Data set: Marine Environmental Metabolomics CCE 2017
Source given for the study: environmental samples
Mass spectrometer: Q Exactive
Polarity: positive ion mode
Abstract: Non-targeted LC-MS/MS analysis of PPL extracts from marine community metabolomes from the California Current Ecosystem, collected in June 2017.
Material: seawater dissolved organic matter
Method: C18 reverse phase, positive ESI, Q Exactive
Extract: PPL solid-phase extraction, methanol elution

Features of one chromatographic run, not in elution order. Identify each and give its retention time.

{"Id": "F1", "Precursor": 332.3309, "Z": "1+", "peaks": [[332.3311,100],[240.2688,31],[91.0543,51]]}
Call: Benzyl-dimethyl-tetradecylammonium, CCCCCCCCCCCCCC[N+](C)(C)Cc1ccccc1 or a close isomer (C23H42N, [M]+). Confidence 0.97. RT = 743 s.
Annotated peaks: 332.3311 C23H42N+ (precursor); 240.2688 C16H34N+ (C7H8 lost); 91.0543 C7H7+
Possible structures for C23H42N [M]+ (probability): 0.97 Benzyl-dimethyl-tetradecylammonium, CCCCCCCCCCCCCC[N+](C)(C)Cc1ccccc1; 0.03 something else

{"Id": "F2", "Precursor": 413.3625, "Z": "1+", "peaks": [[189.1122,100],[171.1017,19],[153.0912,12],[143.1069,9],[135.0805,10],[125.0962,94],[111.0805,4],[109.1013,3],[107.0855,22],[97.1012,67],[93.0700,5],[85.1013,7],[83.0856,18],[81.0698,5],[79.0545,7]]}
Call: The ion is C25H49O4+. Confidence 1.00. RT = 751 s.
Annotated peaks: 189.1122 C9H17O4+; 171.1017 C9H15O3+; 153.0912 C9H13O2+; 143.1069 C8H15O2+; 135.0805 C9H11O+; 125.0962 C8H13O+; 111.0805 C7H11O+; 107.0855 C8H11+; 97.1012 C7H13+; 93.0700 C7H9+; 85.1013 C6H13+; 83.0856 C6H11+; 81.0698 C6H9+; 79.0545 C6H7+

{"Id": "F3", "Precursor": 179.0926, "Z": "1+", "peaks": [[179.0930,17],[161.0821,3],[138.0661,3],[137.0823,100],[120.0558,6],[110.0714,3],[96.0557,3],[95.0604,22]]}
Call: The ion is C8H11N4O+. Confidence 1.00. RT = 693 s.
Annotated peaks: 179.0930 C8H11N4O+ (precursor); 137.0823 C6H9N4+ (C2H2O lost); 120.0558 C6H6N3+ (C2H5NO lost); 95.0604 C5H7N2+ (C3H4N2O lost)

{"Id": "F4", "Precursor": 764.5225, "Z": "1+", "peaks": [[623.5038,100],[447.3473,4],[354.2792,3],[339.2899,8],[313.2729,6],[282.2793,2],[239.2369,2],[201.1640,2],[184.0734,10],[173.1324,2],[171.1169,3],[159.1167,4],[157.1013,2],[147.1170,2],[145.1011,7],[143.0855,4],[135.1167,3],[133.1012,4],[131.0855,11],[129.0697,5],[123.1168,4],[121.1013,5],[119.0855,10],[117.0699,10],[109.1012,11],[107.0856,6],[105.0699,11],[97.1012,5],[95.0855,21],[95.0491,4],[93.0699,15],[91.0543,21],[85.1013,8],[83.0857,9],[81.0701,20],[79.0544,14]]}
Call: The ion is C43H75NO8P+. Class: Glycerophospholipids. Confidence 1.00. RT = 783 s.
Annotated peaks: 623.5038 C41H67O4+; 339.2899 C21H39O3+; 313.2729 C19H37O3+; 184.0734 C5H15NO4P+; 159.1167 C12H15+; 145.1011 C11H13+; 143.0855 C11H11+; 133.1012 C10H13+; 131.0855 C10H11+; 129.0697 C10H9+; 123.1168 C9H15+; 121.1013 C9H13+; 119.0855 C9H11+; 117.0699 C9H9+; 109.1012 C8H13+; 107.0856 C8H11+; 105.0699 C8H9+; 97.1012 C7H13+; 95.0855 C7H11+; 93.0699 C7H9+; 91.0543 C7H7+; 85.1013 C6H13+; 83.0857 C6H11+; 81.0701 C6H9+; 79.0544 C6H7+

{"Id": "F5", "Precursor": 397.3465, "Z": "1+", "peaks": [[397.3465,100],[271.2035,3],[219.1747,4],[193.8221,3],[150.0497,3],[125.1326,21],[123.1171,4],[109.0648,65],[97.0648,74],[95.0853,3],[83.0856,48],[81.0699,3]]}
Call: The ion is C28H45O+. Class: Steroids and steroid derivatives. Confidence 1.00. RT = 733 s.
Annotated peaks: 397.3465 C28H45O+ (precursor); 219.1747 C15H23O+; 125.1326 C9H17+; 123.1171 C9H15+; 109.0648 C7H9O+; 97.0648 C6H9O+; 95.0853 C7H11+; 83.0856 C6H11+; 81.0699 C6H9+

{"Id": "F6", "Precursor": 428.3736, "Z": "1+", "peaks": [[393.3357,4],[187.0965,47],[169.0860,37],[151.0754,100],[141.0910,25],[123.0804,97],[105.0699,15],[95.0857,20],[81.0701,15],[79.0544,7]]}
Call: The ion is C25H50NO4+. Confidence 1.00. RT = 730 s.
Annotated peaks: 393.3357 C25H45O3+ (H2O + NH3 lost); 187.0965 C9H15O4+; 169.0860 C9H13O3+; 151.0754 C9H11O2+; 141.0910 C8H13O2+; 123.0804 C8H11O+; 105.0699 C8H9+; 95.0857 C7H11+; 81.0701 C6H9+; 79.0544 C6H7+

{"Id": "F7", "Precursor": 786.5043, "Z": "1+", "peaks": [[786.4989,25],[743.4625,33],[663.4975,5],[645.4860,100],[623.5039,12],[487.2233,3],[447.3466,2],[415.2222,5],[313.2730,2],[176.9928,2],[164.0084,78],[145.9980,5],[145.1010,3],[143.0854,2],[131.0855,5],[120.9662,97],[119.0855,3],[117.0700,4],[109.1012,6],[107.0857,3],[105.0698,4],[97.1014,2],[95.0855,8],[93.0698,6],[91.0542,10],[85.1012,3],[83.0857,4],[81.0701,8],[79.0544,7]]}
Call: [M+Na]+ of PE 38:6, C43H74NO8P. Confidence 0.91. RT = 784 s.
Annotated peaks: 786.4989 C43H74NNaO8P+ (precursor); 743.4625 C41H69NaO8P+ (C2H5N lost); 623.5039 C41H67O4+; 415.2222 C19H37NaO6P+; 164.0084 C2H8NNaO4P+; 145.9980 C2H6NNaO3P+; 131.0855 C10H11+; 117.0700 C9H9+; 109.1012 C8H13+; 105.0698 C8H9+; 95.0855 C7H11+; 93.0698 C7H9+; 91.0542 C7H7+; 83.0857 C6H11+; 81.0701 C6H9+; 79.0544 C6H7+

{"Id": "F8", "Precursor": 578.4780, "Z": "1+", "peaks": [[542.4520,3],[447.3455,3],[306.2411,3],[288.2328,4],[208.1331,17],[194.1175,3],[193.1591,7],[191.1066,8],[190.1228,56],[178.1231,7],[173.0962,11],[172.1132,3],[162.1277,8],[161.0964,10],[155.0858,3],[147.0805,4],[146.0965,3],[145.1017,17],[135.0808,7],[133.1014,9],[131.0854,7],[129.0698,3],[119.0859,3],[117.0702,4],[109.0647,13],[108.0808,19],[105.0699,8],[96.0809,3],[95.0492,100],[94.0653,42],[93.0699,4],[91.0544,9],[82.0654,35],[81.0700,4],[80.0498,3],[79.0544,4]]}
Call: The ion is best explained as C35H64NO5+. RT = 761 s.
Annotated peaks: 208.1331 C12H18NO2+; 193.1591 C13H21O+; 191.1066 C12H15O2+; 190.1228 C12H16NO+; 178.1231 C11H16NO+; 173.0962 C12H13O+; 162.1277 C11H16N+; 161.0964 C11H13O+; 145.1017 C11H13+; 135.0808 C9H11O+; 133.1014 C10H13+; 131.0854 C10H11+; 109.0647 C7H9O+; 105.0699 C8H9+; 95.0492 C6H7O+; 91.0544 C7H7+; 81.0700 C6H9+

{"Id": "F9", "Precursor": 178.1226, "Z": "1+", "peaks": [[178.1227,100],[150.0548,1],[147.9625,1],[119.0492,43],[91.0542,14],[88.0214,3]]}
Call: The ion is C11H16NO+. Confidence 1.00. RT = 877 s.
Annotated peaks: 178.1227 C11H16NO+ (precursor); 119.0492 C8H7O+ (C3H9N lost); 91.0542 C7H7+ (C4H9NO lost)
Possible structures for C11H16NO [M]+ (probability): 0.12 [(E)-2-(4-hydroxyphenyl)ethenyl]-trimethylazanium, C[N+](C)(C)C=Cc1ccc(O)cc1; 0.10 trimethyl(phenacyl)azanium, C[N+](C)(C)CC(=O)c1ccccc1; 0.06 trimethyl-(4-methylbenzoyl)azanium, Cc1ccc(C(=O)[N+](C)(C)C)cc1; 0.05 (2-formylphenyl)methyl-trimethylazanium, C[N+](C)(C)Cc1ccccc1C=O; 0.67 something else

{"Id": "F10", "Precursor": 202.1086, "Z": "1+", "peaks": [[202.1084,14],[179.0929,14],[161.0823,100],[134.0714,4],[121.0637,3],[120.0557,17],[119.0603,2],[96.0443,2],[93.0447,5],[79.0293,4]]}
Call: The ion is C10H12N5+. Confidence 1.00. RT = 734 s.
Annotated peaks: 202.1084 C10H12N5+ (precursor); 161.0823 C8H9N4+ (C2H3N lost); 120.0557 C6H6N3+ (C4H6N2 lost); 93.0447 C5H5N2+; 79.0293 C4H3N2+

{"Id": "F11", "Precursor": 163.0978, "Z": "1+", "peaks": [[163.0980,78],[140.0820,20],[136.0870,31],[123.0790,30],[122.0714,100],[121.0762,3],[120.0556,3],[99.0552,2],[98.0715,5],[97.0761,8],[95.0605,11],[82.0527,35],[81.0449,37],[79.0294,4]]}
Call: The ion is C8H11N4+. Confidence 1.00. RT = 724 s.
Annotated peaks: 163.0980 C8H11N4+ (precursor); 136.0870 C7H10N3+ (HCN lost); 123.0790 C6H9N3+•; 122.0714 C6H8N3+ (C2H3N lost); 98.0715 C4H8N3+ (C4H3N lost); 97.0761 C5H9N2+ (C3H2N2 lost); 95.0605 C5H7N2+ (C3H4N2 lost); 81.0449 C4H5N2+ (C4H6N2 lost)
